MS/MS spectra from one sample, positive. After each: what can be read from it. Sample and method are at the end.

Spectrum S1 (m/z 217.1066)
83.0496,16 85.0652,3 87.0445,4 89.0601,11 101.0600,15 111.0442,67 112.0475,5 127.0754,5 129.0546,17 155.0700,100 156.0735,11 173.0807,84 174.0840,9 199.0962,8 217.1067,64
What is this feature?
Composition C10H17O5+; not identified further. Possibly formed in the source. Estimated probability 0.99. Retention 190 s.
Peak formulas, by exact mass: 83.0496 = C5H7O+ | 89.0601 = C4H9O2+ | 101.0600 = C5H9O2+ | 111.0442 = C6H7O2+ | 127.0754 = C7H11O2+ loss of C3H6O3 | 129.0546 = C6H9O3+ loss of C4H8O2 | 173.0807 = C8H13O4+ loss of C2H4O | 199.0962 = C10H15O4+ loss of H2O | 217.1067 = precursor

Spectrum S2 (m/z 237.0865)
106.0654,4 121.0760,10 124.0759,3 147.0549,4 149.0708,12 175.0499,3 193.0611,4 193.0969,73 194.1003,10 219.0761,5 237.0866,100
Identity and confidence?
Composition C11H13N2O4+; not identified further. Estimated probability 1.00. Retention 173 s.
Peak formulas, by exact mass: 106.0654 = C7H8N+ | 121.0760 = C7H9N2+ | 124.0759 = C7H10NO+ | 147.0549 = C8H7N2O+ loss of C3H6O3 | 149.0708 = C8H9N2O+ loss of C3H4O3 | 175.0499 = C9H7N2O2+ loss of C2H6O2 | 193.0611 = C9H9N2O3+ loss of C2H4O | 193.0969 = C10H13N2O2+ loss of CO2 | 219.0761 = C11H11N2O3+ loss of H2O | 237.0866 = precursor

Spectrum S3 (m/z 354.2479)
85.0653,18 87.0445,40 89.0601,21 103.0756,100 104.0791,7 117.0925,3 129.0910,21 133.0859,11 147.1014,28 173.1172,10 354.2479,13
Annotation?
C16H36NO7+; most likely C16H32O7 as [M+NH4]+. No structure assigned. Likely class: Organooxygen compounds. Estimated probability 0.88. Retention 193 s.
Peak formulas, by exact mass: 85.0653 = C5H9O+ | 87.0445 = C4H7O2+ | 89.0601 = C4H9O2+ | 103.0756 = C5H11O2+ | 129.0910 = C7H13O2+ | 147.1014 = C7H15O3+ | 173.1172 = C9H17O3+ | 354.2479 = precursor

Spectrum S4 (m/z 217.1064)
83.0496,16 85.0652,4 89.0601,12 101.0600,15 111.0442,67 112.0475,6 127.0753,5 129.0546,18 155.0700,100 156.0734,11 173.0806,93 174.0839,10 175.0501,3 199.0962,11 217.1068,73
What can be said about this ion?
Composition C10H17O5+; not identified further. Possibly formed in the source. Estimated probability 0.99. Retention 165 s.
Peak formulas, by exact mass: 83.0496 = C5H7O+ | 89.0601 = C4H9O2+ | 101.0600 = C5H9O2+ | 111.0442 = C6H7O2+ | 127.0753 = C7H11O2+ loss of C3H6O3 | 129.0546 = C6H9O3+ loss of C4H8O2 | 173.0806 = C8H13O4+ loss of C2H4O | 199.0962 = C10H15O4+ loss of H2O | 217.1068 = precursor

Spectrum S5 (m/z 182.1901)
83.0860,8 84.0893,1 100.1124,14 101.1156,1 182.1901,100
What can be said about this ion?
Composition C12H24N+; not identified further. Likely class: Organonitrogen compounds. Estimated probability 1.00. Retention 152 s.
Peak formulas, by exact mass: 83.0860 = C6H11+ loss of C6H13N | 100.1124 = C6H14N+ loss of C6H10 | 182.1901 = precursor

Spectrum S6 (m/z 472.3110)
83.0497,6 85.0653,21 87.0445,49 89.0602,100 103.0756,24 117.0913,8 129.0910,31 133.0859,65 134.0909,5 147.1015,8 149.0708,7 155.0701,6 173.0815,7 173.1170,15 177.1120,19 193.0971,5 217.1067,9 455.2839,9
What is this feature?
C21H46NO10+; most likely C21H42O10 as [M+NH4]+. No structure assigned. Estimated probability 0.98. Retention 184 s.
Structure candidates for C21H42O10 [M+NH4]+, most likely first: C=CCOCCOCCOCCOCCOCCOCCOCCOCCOCCO 0.46 | none of these 0.54
Peak formulas, by exact mass: 83.0497 = C5H7O+ | 85.0653 = C5H9O+ | 87.0445 = C4H7O2+ | 89.0602 = C4H9O2+ | 103.0756 = C5H11O2+ | 117.0913 = C6H13O2+ | 129.0910 = C7H13O2+ | 147.1015 = C7H15O3+ | 173.0815 = C8H13O4+ | 173.1170 = C9H17O3+ | 177.1120 = C8H17O4+ | 217.1067 = C10H17O5+ | 455.2839 = C21H43O10+ loss of NH3

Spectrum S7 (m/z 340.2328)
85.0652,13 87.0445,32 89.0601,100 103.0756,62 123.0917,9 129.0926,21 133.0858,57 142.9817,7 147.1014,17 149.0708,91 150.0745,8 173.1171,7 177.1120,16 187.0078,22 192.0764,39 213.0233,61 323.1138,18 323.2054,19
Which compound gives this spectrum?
C15H34NO7+; most likely C15H30O7 as [M+NH4]+. No structure assigned. Estimated probability 0.97. Retention 163 s.
Peak formulas, by exact mass: 85.0652 = C5H9O+ | 87.0445 = C4H7O2+ | 89.0601 = C4H9O2+ | 103.0756 = C5H11O2+ | 147.1014 = C7H15O3+ | 173.1171 = C9H17O3+ | 177.1120 = C8H17O4+ | 323.2054 = C15H31O7+ loss of NH3

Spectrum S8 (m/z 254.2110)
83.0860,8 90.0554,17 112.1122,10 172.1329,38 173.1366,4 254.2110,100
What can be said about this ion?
Composition C15H28NO2+; not identified further. Estimated probability 0.94. Retention 166 s.
Peak formulas, by exact mass: 83.0860 = C6H11+ | 90.0554 = C3H8NO2+ | 112.1122 = C7H14N+ | 172.1329 = C9H18NO2+ loss of C6H10 | 254.2110 = precursor

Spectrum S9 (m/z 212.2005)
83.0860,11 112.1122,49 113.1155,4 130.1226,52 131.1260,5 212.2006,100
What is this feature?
Composition C13H26NO+; not identified further. Estimated probability 1.00. Retention 171 s.
Peak formulas, by exact mass: 83.0860 = C6H11+ | 112.1122 = C7H14N+ | 130.1226 = C7H16NO+ loss of C6H10 | 212.2006 = precursor

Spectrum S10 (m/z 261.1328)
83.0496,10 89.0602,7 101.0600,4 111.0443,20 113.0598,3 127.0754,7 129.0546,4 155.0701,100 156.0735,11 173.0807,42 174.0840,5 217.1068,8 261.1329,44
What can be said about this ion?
Composition C12H21O6+; not identified further. Possibly formed in the source. Estimated probability 0.92. Retention 162 s.
Peak formulas, by exact mass: 83.0496 = C5H7O+ | 89.0602 = C4H9O2+ | 111.0443 = C6H7O2+ | 127.0754 = C7H11O2+ | 173.0807 = C8H13O4+ loss of C4H8O2 | 217.1068 = C10H17O5+ loss of C2H4O | 261.1329 = precursor

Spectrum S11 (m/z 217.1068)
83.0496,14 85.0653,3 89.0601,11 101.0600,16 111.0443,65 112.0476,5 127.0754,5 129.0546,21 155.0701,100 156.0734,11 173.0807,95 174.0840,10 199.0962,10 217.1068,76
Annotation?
Composition C10H17O5+; not identified further. Estimated probability 0.99. Retention 184 s.
Peak formulas, by exact mass: 83.0496 = C5H7O+ | 89.0601 = C4H9O2+ | 101.0600 = C5H9O2+ | 111.0443 = C6H7O2+ | 127.0754 = C7H11O2+ loss of C3H6O3 | 129.0546 = C6H9O3+ loss of C4H8O2 | 173.0807 = C8H13O4+ loss of C2H4O | 199.0962 = C10H15O4+ loss of H2O | 217.1068 = precursor

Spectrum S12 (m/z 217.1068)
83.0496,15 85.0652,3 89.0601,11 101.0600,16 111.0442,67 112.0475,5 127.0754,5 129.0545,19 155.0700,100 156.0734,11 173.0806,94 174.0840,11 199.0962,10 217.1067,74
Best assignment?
Composition C10H17O5+; not identified further. Estimated probability 0.99. Retention 178 s.
Peak formulas, by exact mass: 83.0496 = C5H7O+ | 89.0601 = C4H9O2+ | 101.0600 = C5H9O2+ | 111.0442 = C6H7O2+ | 127.0754 = C7H11O2+ loss of C3H6O3 | 129.0545 = C6H9O3+ loss of C4H8O2 | 173.0806 = C8H13O4+ loss of C2H4O | 199.0962 = C10H15O4+ loss of H2O | 217.1067 = precursor

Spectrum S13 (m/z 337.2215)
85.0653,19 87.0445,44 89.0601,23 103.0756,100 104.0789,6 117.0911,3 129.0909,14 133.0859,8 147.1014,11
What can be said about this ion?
C16H33O7+; most likely C16H32O7 as [M+H]+. No structure assigned. Likely class: Organooxygen compounds. Estimated probability 0.96. Retention 188 s.
Structure candidates for C16H32O7 [M+H]+, most likely first: C=CCOCCOCCOCCOCCOCCOCCOC 0.45 | none of these 0.55
Peak formulas, by exact mass: 85.0653 = C5H9O+ | 87.0445 = C4H7O2+ | 89.0601 = C4H9O2+ | 103.0756 = C5H11O2+ | 129.0909 = C7H13O2+ | 147.1014 = C7H15O3+

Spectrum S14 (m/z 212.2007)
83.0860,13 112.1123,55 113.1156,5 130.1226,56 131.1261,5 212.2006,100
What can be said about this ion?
Composition C13H26NO+; not identified further. Estimated probability 1.00. Retention 165 s.
Peak formulas, by exact mass: 83.0860 = C6H11+ | 112.1123 = C7H14N+ | 130.1226 = C7H16NO+ loss of C6H10 | 212.2006 = precursor

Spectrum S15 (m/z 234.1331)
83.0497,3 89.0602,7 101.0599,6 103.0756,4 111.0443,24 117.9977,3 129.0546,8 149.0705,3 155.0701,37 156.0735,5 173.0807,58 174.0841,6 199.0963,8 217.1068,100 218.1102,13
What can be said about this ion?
Composition C10H20NO5+; not identified further. Estimated probability 1.00. Retention 179 s.
Peak formulas, by exact mass: 89.0602 = C4H9O2+ | 101.0599 = C5H9O2+ | 111.0443 = C6H7O2+ | 129.0546 = C6H9O3+ | 173.0807 = C8H13O4+ loss of C2H7NO | 199.0963 = C10H15O4+ loss of H2O + NH3 | 217.1068 = C10H17O5+ loss of NH3

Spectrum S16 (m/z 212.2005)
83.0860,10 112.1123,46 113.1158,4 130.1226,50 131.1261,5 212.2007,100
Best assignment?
C13H26NO+; most likely C13H25NO as [M+H]+. No structure assigned. Estimated probability 0.98. Retention 189 s.
Structure candidates for C13H25NO [M+H]+, most likely first: N-cyclohexyl-N-methylcyclohexanamine oxide, C[N+]([O-])(C1CCCCC1)C1CCCCC1 (in silico) 0.09 | 2-[cyclohexyl(methyl)amino]cyclohexan-1-ol, CN(C1CCCCC1)C1CCCCC1O 0.07 | none of these 0.84
Peak formulas, by exact mass: 83.0860 = C6H11+ | 112.1123 = C7H14N+ | 130.1226 = C7H16NO+ loss of C6H10 | 212.2007 = precursor

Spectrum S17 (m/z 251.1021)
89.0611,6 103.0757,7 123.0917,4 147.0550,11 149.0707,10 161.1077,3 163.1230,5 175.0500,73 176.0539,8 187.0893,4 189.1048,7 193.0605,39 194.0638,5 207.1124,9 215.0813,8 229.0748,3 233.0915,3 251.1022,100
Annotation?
C12H15N2O4+; most likely C12H14N2O4 as [M+H]+. No structure assigned. Estimated probability 0.97. Retention 187 s.
Peak formulas, by exact mass: 103.0757 = C5H11O2+ | 123.0917 = C7H11N2+ | 147.0550 = C8H7N2O+ | 149.0707 = C8H9N2O+ | 161.1077 = C10H13N2+ loss of C2H2O4 | 163.1230 = C10H15N2+ loss of C2O4 | 175.0500 = C9H7N2O2+ loss of C3H8O2 | 193.0605 = C9H9N2O3+ loss of C3H6O | 207.1124 = C11H15N2O2+ loss of CO2 | 215.0813 = C12H11N2O2+ loss of 2 H2O | 233.0915 = C12H13N2O3+ loss of H2O | 251.1022 = precursor

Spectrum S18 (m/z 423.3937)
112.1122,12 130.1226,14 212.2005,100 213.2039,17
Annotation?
Composition C26H51N2O2+; not identified further. Estimated probability 0.99. Retention 165 s.
Peak formulas, by exact mass: 112.1122 = C7H14N+ | 130.1226 = C7H16NO+ | 212.2005 = C13H26NO+

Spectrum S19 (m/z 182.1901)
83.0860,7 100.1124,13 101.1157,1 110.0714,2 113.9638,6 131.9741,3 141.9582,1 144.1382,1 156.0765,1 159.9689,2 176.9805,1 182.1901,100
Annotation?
Composition C12H24N+; not identified further. Likely class: Organonitrogen compounds. Estimated probability 1.00. Retention 158 s.
Peak formulas, by exact mass: 83.0860 = C6H11+ loss of C6H13N | 100.1124 = C6H14N+ loss of C6H10 | 182.1901 = precursor

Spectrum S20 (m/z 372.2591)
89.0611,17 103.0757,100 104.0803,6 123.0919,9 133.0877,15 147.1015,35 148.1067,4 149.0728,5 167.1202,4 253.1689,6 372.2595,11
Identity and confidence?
Composition C16H38NO8+; not identified further. This ion alone may not settle the call. Estimated probability 0.92. Retention 164 s.
Peak formulas, by exact mass: 103.0757 = C5H11O2+ | 147.1015 = C7H15O3+ | 372.2595 = precursor

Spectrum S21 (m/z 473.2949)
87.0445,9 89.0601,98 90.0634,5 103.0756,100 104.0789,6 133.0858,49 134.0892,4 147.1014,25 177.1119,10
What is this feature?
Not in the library, but it fragments like undecaethylene glycol (OCCOCCOCCOCCOCCOCCOCCOCCOCCOCCOCCO) offset by -30.0106 = -CH2O. Ion C21H45O11+, neutral C21H44O11. The link is tentative. Retention 159 s.
Peak formulas, by exact mass: 87.0445 = C4H7O2+ | 89.0601 = C4H9O2+ | 103.0756 = C5H11O2+ | 147.1014 = C7H15O3+ | 177.1119 = C8H17O4+

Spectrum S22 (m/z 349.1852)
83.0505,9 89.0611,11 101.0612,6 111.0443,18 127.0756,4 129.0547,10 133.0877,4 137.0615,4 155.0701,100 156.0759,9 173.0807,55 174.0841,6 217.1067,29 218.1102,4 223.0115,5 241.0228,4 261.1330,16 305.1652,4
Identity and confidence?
C16H29O8+; most likely C16H28O8 as [M+H]+. No structure assigned. Estimated probability 0.91. Retention 193 s.
Peak formulas, by exact mass: 111.0443 = C6H7O2+ | 127.0756 = C7H11O2+ | 129.0547 = C6H9O3+ | 173.0807 = C8H13O4+ | 217.1067 = C10H17O5+ | 261.1330 = C12H21O6+ loss of C4H8O2

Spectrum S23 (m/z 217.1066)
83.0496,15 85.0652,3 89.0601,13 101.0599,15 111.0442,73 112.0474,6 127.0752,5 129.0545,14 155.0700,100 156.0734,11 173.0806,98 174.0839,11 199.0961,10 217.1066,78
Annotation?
Composition C10H17O5+; not identified further. Estimated probability 0.99. Retention 148 s.
Peak formulas, by exact mass: 83.0496 = C5H7O+ | 89.0601 = C4H9O2+ | 101.0599 = C5H9O2+ | 111.0442 = C6H7O2+ | 127.0752 = C7H11O2+ loss of C3H6O3 | 129.0545 = C6H9O3+ loss of C4H8O2 | 173.0806 = C8H13O4+ loss of C2H4O | 199.0961 = C10H15O4+ loss of H2O | 217.1066 = precursor

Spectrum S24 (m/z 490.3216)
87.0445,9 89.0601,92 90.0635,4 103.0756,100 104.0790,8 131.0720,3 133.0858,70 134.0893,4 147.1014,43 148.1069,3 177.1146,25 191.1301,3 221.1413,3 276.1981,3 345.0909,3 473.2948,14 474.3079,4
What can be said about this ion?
Composition C21H48NO11+; not identified further. Likely class: Organooxygen compounds. Estimated probability 1.00. Retention 165 s.
Peak formulas, by exact mass: 87.0445 = C4H7O2+ | 89.0601 = C4H9O2+ | 103.0756 = C5H11O2+ | 147.1014 = C7H15O3+ | 177.1146 = C11H15NO+• | 473.2948 = C21H45O11+ loss of NH3

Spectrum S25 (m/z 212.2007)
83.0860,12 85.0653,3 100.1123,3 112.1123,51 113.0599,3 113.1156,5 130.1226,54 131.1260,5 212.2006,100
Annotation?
C13H26NO+; most likely C13H25NO as [M+H]+. No structure assigned. Estimated probability 0.73. Retention 183 s.
Peak formulas, by exact mass: 83.0860 = C6H11+ | 85.0653 = C5H9O+ | 100.1123 = C6H14N+ | 112.1123 = C7H14N+ | 130.1226 = C7H16NO+ loss of C6H10 | 212.2006 = precursor

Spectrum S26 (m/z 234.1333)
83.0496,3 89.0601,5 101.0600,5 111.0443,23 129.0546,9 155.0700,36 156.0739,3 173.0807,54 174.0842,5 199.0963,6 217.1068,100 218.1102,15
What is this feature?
Composition C10H20NO5+; not identified further. Estimated probability 1.00. Retention 160 s.
Peak formulas, by exact mass: 89.0601 = C4H9O2+ | 101.0600 = C5H9O2+ | 111.0443 = C6H7O2+ | 129.0546 = C6H9O3+ | 173.0807 = C8H13O4+ loss of C2H7NO | 199.0963 = C10H15O4+ loss of H2O + NH3 | 217.1068 = C10H17O5+ loss of NH3

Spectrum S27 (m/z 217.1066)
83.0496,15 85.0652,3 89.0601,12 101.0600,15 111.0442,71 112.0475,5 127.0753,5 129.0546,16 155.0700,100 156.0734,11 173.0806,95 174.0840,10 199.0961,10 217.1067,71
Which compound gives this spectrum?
Composition C10H17O5+; not identified further. Estimated probability 0.99. Retention 154 s.
Peak formulas, by exact mass: 83.0496 = C5H7O+ | 89.0601 = C4H9O2+ | 101.0600 = C5H9O2+ | 111.0442 = C6H7O2+ | 127.0753 = C7H11O2+ loss of C3H6O3 | 129.0546 = C6H9O3+ loss of C4H8O2 | 173.0806 = C8H13O4+ loss of C2H4O | 199.0961 = C10H15O4+ loss of H2O | 217.1067 = precursor

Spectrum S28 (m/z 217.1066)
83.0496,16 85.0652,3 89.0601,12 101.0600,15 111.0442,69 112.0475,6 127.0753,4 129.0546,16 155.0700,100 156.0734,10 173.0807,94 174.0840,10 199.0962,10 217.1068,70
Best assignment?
Composition C10H17O5+; not identified further. Possibly formed in the source. Estimated probability 0.99. Retention 160 s.
Peak formulas, by exact mass: 83.0496 = C5H7O+ | 89.0601 = C4H9O2+ | 101.0600 = C5H9O2+ | 111.0442 = C6H7O2+ | 127.0753 = C7H11O2+ loss of C3H6O3 | 129.0546 = C6H9O3+ loss of C4H8O2 | 173.0807 = C8H13O4+ loss of C2H4O | 199.0962 = C10H15O4+ loss of H2O | 217.1068 = precursor

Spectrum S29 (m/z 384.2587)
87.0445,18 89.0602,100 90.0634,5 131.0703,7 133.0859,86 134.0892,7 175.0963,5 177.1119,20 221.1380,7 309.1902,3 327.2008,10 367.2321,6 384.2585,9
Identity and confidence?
C17H38NO8+; most likely C17H34O8 as [M+NH4]+. No structure assigned. Likely class: Organooxygen compounds. Estimated probability 0.92. Retention 184 s.
Structure candidates for C17H34O8 [M+NH4]+, most likely first: C=C(C)OCCOCCOCCOCCOCCOCCOCCO 0.20 | CC1(C)OCCOCCOCCOCCOCCOCCOCCO1 (in silico) 0.15 | none of these 0.65
Peak formulas, by exact mass: 87.0445 = C4H7O2+ | 89.0602 = C4H9O2+ | 131.0703 = C6H11O3+ | 175.0963 = C8H15O4+ | 177.1119 = C8H17O4+ | 221.1380 = C10H21O5+ | 327.2008 = C14H31O8+ loss of C3H7N | 367.2321 = C17H35O8+ loss of NH3 | 384.2585 = precursor

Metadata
Species: Homo sapiens
MS platform: Q Exactive
Preparation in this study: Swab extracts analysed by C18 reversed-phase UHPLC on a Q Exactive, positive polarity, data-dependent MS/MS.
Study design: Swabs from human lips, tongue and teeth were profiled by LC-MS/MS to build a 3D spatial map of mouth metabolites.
Method: C18 RP-UHPLC, Q Exactive, positive mode
Material: mouth swab
Project: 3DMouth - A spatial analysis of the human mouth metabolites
